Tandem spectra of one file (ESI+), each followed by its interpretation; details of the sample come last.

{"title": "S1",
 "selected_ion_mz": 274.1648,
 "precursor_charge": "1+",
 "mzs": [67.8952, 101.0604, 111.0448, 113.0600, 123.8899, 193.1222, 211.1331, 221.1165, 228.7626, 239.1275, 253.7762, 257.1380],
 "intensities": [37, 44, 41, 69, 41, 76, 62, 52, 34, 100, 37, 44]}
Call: Likely formula C13H20O5 ([M+NH4]+, ion C13H24NO5+). RT = 2.8 min CE 30.

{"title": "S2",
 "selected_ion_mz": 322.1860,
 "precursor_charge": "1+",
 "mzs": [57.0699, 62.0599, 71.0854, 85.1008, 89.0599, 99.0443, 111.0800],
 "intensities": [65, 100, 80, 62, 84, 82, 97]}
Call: Ion formula probably C14H28NO7+. This ion alone may not settle the call. RT = 2.8 min CE 30.

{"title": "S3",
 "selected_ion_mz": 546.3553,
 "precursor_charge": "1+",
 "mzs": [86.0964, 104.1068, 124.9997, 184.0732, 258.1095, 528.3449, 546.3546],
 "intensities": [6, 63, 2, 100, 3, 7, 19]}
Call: Fragments are those of a lysophosphatidylcholine. Mass fits LPC 20:3, C28H52NO7P, as [M+H]+. RT = 2.8 min CE 30.

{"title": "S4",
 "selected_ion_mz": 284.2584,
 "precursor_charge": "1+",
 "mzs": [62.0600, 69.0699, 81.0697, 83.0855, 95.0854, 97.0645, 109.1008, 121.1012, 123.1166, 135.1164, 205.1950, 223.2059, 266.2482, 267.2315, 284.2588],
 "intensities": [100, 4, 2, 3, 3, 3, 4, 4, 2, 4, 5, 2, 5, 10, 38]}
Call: NAE 15:1, C17H33NO2, [M+H]+; N-acylethanolamine by its class-specific fragments. RT = 2.8 min CE 30.

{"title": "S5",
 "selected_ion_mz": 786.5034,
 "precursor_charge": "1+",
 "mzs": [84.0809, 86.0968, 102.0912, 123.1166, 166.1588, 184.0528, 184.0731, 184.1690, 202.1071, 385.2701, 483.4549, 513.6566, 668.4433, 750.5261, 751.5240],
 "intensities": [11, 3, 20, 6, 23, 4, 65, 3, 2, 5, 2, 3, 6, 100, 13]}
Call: The ion is best explained as C45H73NO8P+. RT = 2.8 min CE 30.

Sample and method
Mass spectrometer: Thermo Orbitrap ID-X Tribrid
Run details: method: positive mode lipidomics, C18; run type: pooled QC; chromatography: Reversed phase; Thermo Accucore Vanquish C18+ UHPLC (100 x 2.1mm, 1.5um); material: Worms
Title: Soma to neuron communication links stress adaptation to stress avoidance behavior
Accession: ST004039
